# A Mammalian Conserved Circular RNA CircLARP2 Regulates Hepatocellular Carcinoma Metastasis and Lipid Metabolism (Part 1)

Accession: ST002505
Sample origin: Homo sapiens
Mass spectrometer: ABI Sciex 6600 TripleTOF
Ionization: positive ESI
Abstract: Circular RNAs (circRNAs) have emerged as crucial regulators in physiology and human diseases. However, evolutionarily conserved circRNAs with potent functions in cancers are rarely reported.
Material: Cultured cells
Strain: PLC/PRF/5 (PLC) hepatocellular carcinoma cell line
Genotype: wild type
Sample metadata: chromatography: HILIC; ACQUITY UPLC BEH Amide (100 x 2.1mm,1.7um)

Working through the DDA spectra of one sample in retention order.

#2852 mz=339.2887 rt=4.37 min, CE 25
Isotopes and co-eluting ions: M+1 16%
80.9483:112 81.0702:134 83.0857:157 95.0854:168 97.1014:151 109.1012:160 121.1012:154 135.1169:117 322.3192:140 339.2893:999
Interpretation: Main product ions: 121.1012 C9H13+, 109.1012 C8H13+, 97.1014 C7H13+, 95.0854 C7H11+, 83.0857 C6H11+, 81.0702 C6H9+. Ion formula C21H39O3+; adduct and structure open. Class: Glycerolipids.

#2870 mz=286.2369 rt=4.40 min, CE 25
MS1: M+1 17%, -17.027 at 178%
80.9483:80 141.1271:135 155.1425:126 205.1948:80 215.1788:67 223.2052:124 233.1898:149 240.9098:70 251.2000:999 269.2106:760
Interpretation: Fragment formulas: 269.2106 C16H29O3+, 251.2000 C16H27O2+, 233.1898 C16H25O+, 141.1271 C9H17O+. Likely formula C16H28O3 ([M+NH4]+, ion C16H32NO3+).

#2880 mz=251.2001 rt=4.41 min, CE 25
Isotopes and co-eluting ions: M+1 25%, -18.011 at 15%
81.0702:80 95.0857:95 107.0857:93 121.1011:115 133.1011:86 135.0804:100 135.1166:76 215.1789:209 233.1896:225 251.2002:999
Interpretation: Main product ions: 233.1896 C16H25O+, 215.1789 C16H23+, 135.0804 C9H11O+, 121.1011 C9H13+. Ion formula C16H27O2+; adduct and structure open.

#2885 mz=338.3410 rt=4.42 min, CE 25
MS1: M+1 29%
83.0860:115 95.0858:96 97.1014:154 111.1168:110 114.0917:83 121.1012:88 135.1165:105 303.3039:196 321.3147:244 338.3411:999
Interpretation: Fragment formulas: 321.3147 C22H41O+, 303.3039 C22H39+. Likely formula C22H43NO ([M+H]+, ion C22H44NO+). Class: Fatty Acyls.

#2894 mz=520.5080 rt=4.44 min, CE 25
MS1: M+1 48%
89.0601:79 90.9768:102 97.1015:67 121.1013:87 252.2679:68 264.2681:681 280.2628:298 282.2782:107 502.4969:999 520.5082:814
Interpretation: Main product ions: 502.4969 C34H64NO+, 280.2628 C18H34NO+, 264.2681 C18H34N+, 252.2679 C17H34N+, 121.1013 C9H13+, 97.1015 C7H13+. Fragments are those of a ceramide. Mass fits Cer 18:1;O2/16:0, C34H67NO3, as [M+H-H2O]+. Double-bond positions are not determined.

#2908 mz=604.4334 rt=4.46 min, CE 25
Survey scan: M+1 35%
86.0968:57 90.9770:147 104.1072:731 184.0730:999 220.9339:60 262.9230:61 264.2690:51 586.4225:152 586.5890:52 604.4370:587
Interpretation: Fragments: 586.4225 C32H61NO6P+, 184.0730 C5H15NO4P+, 104.1072 C5H14NO+, 86.0968 C5H12N+. Lipid: LPC 24:2 (C32H62NO7P, [M+H]+).

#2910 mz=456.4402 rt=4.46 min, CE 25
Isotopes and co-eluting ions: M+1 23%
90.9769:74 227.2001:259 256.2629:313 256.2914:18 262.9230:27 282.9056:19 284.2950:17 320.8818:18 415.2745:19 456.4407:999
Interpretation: Fragment formulas: 284.2950 C18H38NO+, 256.2629 C16H34NO+, 227.2001 C14H27O2+. Ion formula C28H58NO3+; adduct and structure open.

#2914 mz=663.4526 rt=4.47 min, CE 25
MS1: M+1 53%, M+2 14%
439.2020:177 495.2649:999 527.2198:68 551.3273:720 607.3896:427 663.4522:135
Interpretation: Main product ions: 607.3896 C38H56O4P+, 551.3273 C34H48O4P+, 495.2649 C30H40O4P+. Tris(2,4-di-tert-butylphenyl)phosphate, C42H63O4P, [M+H]+, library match (level 2). SMILES CC(C)(C)c1ccc(OP(=O)(Oc2ccc(C(C)(C)C)cc2C(C)(C)C)Oc2ccc(C(C)(C)C)cc2C(C)(C)C)c(C(C)(C)C)c1. Compound class: Organic acids and derivatives / Organic phosphoric acids and derivatives.

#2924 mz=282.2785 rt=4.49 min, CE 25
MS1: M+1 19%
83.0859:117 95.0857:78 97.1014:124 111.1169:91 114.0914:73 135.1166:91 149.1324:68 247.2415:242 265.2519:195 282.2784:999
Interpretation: Fragment formulas: 265.2519 C18H33O+, 247.2415 C18H31+, 97.1014 C7H13+, 83.0859 C6H11+. Ion formula C18H36NO+; adduct and structure open. Class: Fatty Acyls. Possibly formed in the source.

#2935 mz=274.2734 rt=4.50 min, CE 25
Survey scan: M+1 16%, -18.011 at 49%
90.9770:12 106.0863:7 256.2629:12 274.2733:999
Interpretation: Main product ions: 256.2629 C16H34NO+, 106.0863 C4H12NO2+. Ion formula C16H36NO2+; adduct and structure open.
Candidates, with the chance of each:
  Palmitic acid, CCCCCCCCCCCCCCCC(=O)O as [M+NH4]+, p=0.30
  Lauryldiethanolamine, CCCCCCCCCCCCN(CCO)CCO as [M+H]+, p=0.05
  something else, p=0.65

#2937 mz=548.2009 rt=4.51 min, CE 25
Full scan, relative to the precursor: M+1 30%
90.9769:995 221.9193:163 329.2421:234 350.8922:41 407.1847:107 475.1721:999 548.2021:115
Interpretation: Unassigned.

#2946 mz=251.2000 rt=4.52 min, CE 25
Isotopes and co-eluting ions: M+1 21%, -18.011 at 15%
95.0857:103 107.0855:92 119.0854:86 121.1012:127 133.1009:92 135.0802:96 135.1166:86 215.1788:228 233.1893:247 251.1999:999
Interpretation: Fragments: 233.1893 C16H25O+, 215.1788 C16H23+, 135.0802 C9H11O+, 121.1012 C9H13+, 107.0855 C8H11+, 95.0857 C7H11+. Ion formula C16H27O2+; adduct and structure open.
